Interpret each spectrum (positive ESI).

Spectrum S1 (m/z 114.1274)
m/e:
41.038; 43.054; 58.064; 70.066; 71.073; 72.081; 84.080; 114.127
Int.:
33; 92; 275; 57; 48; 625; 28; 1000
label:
C3H5+ (loss of C4H11N); C3H7+ (loss of C4H9N); C3H8N+ (loss of C4H8); C4H8N+ (loss of C3H8); -; C4H10N+ (loss of C3H6); C5H10N+ (loss of C2H6); C7H16N+ precursor
ID: Ion formula C7H16N+; adduct and structure open. May be an in-source fragment. RT = 9.6 min

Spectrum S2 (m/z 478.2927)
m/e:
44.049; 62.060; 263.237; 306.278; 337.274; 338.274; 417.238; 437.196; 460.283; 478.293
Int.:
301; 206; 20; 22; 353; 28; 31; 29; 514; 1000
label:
C2H6N+; C2H8NO+; -; C20H36NO+; C21H37O3+; -; C21H38O6P+ (loss of C2H7NO); -; C23H43NO6P+ (loss of H2O); C23H45NO7P+ precursor
ID: lysophosphatidylethanolamine; LPE 18:2; C23H44NO7P; [M+H]+. RT = 10.4 min

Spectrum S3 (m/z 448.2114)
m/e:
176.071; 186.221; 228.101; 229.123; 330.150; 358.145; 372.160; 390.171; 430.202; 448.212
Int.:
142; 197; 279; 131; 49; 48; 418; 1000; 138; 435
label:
C10H10NO2+; -; C14H14NO2+; -; C22H20NO2+; C23H20NO3+ (loss of C4H10O2); C24H22NO3+ (loss of C3H8O2); C24H24NO4+ (loss of C3H6O); C27H28NO4+ (loss of H2O); C27H30NO5+ precursor
ID: Ion formula C27H30NO5+; adduct and structure open. RT = 10.4 min

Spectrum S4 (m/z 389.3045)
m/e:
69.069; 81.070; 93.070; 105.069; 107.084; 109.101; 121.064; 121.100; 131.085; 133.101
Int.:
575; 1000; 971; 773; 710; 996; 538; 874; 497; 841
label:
-; C6H9+; C7H9+; C8H9+; -; C8H13+; C8H9O+; -; C10H11+; C10H13+
ID: Ion formula C25H41O3+; adduct and structure open. RT = 10.8 min

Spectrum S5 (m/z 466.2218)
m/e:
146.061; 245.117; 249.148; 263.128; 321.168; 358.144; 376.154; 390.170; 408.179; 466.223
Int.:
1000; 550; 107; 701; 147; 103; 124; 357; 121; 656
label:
C9H8NO+; C15H17O3+; C15H21O3+; C15H19O4+; C18H25O5+; -; C23H22NO4+ (loss of C4H10O2); C24H24NO4+ (loss of C3H8O2); C24H26NO5+ (loss of C3H6O); C27H32NO6+ precursor
ID: Ion C27H32NO6+, likely [M+H]+ of C27H31NO6; structure open. RT = 10.9 min

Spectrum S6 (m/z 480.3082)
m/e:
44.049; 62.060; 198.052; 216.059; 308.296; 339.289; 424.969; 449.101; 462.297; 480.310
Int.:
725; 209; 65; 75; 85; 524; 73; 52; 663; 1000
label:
C2H6N+; C2H8NO+; C5H13NO5P+; -; -; C21H39O3+; -; -; C23H45NO6P+ (loss of H2O); C23H47NO7P+ precursor
ID: Level 3: LPE 18:1 | C23H46NO7P | [M+H]+. The chain is known only by its carbons and double bonds. RT = 11.0 min

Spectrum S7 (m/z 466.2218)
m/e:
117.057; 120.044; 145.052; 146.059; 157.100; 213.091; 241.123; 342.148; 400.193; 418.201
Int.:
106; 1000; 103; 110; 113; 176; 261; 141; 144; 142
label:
C8H7N+•; C7H6NO+; C9H7NO+•; C9H8NO+; -; C14H13O2+; C16H17O2+; -; -; C26H28NO4+ (loss of CH4O2)
ID: Ion formula C27H32NO6+; adduct and structure open. RT = 11.8 min

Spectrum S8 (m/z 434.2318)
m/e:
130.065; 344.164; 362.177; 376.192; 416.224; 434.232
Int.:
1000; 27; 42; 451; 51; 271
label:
C9H8N+; -; -; C24H26NO3+ (loss of C3H6O); -; C27H32NO4+ precursor
ID: Ion C27H32NO4+, likely [M+H]+ of C27H31NO4; structure open. RT = 11.8 min.
Structure candidates for C27H31NO4 [M+H]+, most likely first: CC1(C)OC23CCC4(C)C(O)(CCC5Cc6c([nH]c7ccccc67)C54C)C2=CC(=O)C1O3, p=24%; CC1(C)OC23CCC4(C)C(=C2CC(=O)C1O3)C(O)CC1Cc2c([nH]c3ccccc23)C14C, p=9%; CC1(C)OC23CCC4(C)C(CCC5(O)Cc6c([nH]c7ccccc67)C54C)C2=CC(=O)C1O3 (in silico), p=7%; none of these, p=60%

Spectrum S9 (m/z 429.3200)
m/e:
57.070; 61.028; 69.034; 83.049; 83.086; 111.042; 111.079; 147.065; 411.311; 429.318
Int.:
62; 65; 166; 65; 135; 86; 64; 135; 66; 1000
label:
C4H9+; C2H5O2+; C4H5O+; C5H7O+; C6H11+; -; -; C6H11O4+; C24H43O5+ (loss of H2O); C24H45O6+ precursor
ID: Tentative composition C24H45O6+. RT = 11.9 min

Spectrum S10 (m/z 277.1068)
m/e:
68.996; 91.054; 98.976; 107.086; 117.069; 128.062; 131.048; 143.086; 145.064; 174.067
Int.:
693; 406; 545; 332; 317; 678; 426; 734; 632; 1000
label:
C3HO2+; C7H7+; -; C8H11+; C9H9+; C10H8+•; C9H7O+; -; C10H9O+; C11H10O2+•
ID: Ion formula C15H17O5+; adduct and structure open. RT = 11.9 min

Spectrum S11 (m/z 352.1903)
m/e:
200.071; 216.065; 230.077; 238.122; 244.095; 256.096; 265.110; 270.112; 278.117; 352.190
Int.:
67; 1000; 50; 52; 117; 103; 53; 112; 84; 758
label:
C12H10NO2+; C12H10NO3+; -; C16H16NO+; -; C15H14NO3+ (loss of C7H12); -; C16H16NO3+ (loss of C6H10); C18H16NO2+ (loss of C4H10O); C22H26NO3+ precursor
ID: Ion formula C22H26NO3+; adduct and structure open. RT = 12.1 min

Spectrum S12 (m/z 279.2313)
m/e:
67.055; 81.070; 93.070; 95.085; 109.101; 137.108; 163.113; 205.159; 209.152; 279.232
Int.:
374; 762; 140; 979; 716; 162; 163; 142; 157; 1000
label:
C5H7+; C6H9+; C7H9+; C7H11+; C8H13+; -; -; C14H21O+ (loss of C4H10O); C13H21O2+ (loss of C5H10); C18H31O2+ precursor
ID: Ion formula C18H31O2+; adduct and structure open. Class: Fatty Acyls. RT = 12.4 min

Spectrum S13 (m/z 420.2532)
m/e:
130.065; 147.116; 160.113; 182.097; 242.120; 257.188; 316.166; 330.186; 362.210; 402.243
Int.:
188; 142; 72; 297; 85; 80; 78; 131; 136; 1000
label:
C9H8N+; C11H15+; C11H14N+; C13H12N+; -; -; -; -; C24H28NO2+ (loss of C3H6O); C27H32NO2+ (loss of H2O)
ID: Ion C27H34NO3+, likely [M+H]+ of C27H33NO3; structure open. RT = 12.5 min.
Structure candidates for C27H33NO3 [M+H]+, most likely first: 13-Desoxypaxilline, CC(C)(O)C1OC2CCC3(C)C(CCC4Cc5c([nH]c6ccccc56)C43C)C2=CC1=O, p=16%; CC(C)C1OC2CCC3(C)C(O)(CCC4Cc5c([nH]c6ccccc56)C43C)C2=CC1=O (in silico), p=4%; none of these, p=80%

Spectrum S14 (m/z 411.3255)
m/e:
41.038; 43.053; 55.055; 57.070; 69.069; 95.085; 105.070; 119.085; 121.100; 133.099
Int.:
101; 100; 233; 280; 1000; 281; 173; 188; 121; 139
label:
C3H5+; -; C4H7+; C4H9+; C5H9+; C7H11+; C8H9+; C9H11+; C9H13+; -
ID: Ion formula C28H43O2+; adduct and structure open. RT = 12.8 min.
Structure candidates for C28H42O2 [M+H]+, most likely first: CC(C)C(C)C=CC(C)C1CCC2C3=CC(=O)C4(O)CC=CCC4(C)C3CCC21C, p=11%; cyathisterone, CC(C)C(C)C=CC(C)C1CCC2C3=CC(=O)C4CC(=O)CCC4(C)C3CCC21C, p=7%; none of these, p=82%

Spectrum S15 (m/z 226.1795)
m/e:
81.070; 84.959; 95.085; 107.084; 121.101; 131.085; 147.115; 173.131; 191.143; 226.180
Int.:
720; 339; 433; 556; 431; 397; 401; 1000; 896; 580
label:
C6H9+; -; C7H11+; -; C9H13+; C10H11+ (loss of C3H13NO2); -; C13H17+ (loss of 2 H2O + NH3); C13H19O+ (loss of H2O + NH3); C13H24NO2+ precursor
ID: Ion formula C13H24NO2+; adduct and structure open. RT = 13.2 min

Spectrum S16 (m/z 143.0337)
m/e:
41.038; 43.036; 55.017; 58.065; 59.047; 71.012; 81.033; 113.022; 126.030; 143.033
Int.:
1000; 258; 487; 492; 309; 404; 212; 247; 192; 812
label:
C3H5+; -; C3H3O+ (loss of C3H4O3); -; -; -; C5H5O+ (loss of CH2O3); -; C6H6O3+•; C6H7O4+ precursor
ID: Ion formula C6H7O4+; adduct and structure open. RT = 13.3 min

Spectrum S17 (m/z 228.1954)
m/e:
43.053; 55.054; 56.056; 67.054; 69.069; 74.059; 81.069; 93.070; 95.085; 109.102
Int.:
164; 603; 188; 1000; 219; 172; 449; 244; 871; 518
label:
-; C4H7+; -; C5H7+; -; -; C6H9+; C7H9+; C7H11+; C8H13+
ID: Ion formula C13H26NO2+; adduct and structure open. RT = 13.3 min

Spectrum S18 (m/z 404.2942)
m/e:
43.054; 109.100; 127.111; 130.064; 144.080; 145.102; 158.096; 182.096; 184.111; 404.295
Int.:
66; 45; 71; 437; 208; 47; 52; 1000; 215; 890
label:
C3H7+; C8H13+; C8H15O+; C9H8N+; C10H10N+; C11H13+; C11H12N+; C13H12N+; C13H14N+; C28H38NO+ precursor
ID: Ion C28H38NO+, likely [M+H]+ of C28H37NO; structure open. RT = 13.5 min.
Structure candidates for C28H37NO [M+H]+, most likely first: CC(C)(O)C1CC=C2C(CCC3(C)C2CCC2Cc4c([nH]c5ccccc45)C23C)C1, p=7%; CC(C)=CC1CC2(C)C(CCC3(C)C2CCC2Cc4c([nH]c5ccccc45)C23C)O1, p=4%; none of these, p=89%

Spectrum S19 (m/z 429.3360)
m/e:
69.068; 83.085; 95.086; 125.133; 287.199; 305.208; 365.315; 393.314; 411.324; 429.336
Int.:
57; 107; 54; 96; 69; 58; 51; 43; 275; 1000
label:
-; C6H11+; C7H11+; -; C19H27O2+; -; -; C28H41O+ (loss of 2 H2O); C28H43O2+ (loss of H2O); C28H45O3+ precursor
ID: Ion formula C28H45O3+; adduct and structure open. RT = 14.0 min

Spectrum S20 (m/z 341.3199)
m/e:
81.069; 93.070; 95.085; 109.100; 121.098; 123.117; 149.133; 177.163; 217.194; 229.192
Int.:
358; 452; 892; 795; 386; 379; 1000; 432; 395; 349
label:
C6H9+; C7H9+; C7H11+; C8H13+; -; C9H15+; C11H17+; C13H21+; C16H25+; -
ID: Ion formula C25H41+; adduct and structure open. RT = 14.8 min

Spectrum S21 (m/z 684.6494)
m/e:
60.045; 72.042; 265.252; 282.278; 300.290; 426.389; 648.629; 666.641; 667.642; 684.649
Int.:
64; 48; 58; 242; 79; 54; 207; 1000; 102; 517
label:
C2H6NO+; -; C18H33O+; C18H36NO+; C18H38NO2+; -; C42H82NO3+ (loss of 2 H2O); C42H84NO4+ (loss of H2O); -; C42H86NO5+ precursor
ID: Ion formula C42H86NO5+; adduct and structure open. Class: Sphingolipids. RT = 16.4 min

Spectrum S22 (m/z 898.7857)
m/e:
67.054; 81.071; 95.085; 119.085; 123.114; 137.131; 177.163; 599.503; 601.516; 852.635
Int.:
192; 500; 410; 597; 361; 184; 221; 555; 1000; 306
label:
C5H7+; C6H9+; C7H11+; C9H11+; -; -; C13H21+; C39H67O4+; C39H69O4+; -
ID: triacylglycerol; TG 54:5; C57H100O6; [M+NH4]+. Only the total of carbons and double bonds is known. RT = 17.9 min

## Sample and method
Organism: Aspergillus section Flavi
Mass spectrometer: Agilent Quadrupole Time-of-Flight LC/MS
Time: 7 days
Medium: Czapek yeast agar (CYA)
Material: agar culture plugs
Extract: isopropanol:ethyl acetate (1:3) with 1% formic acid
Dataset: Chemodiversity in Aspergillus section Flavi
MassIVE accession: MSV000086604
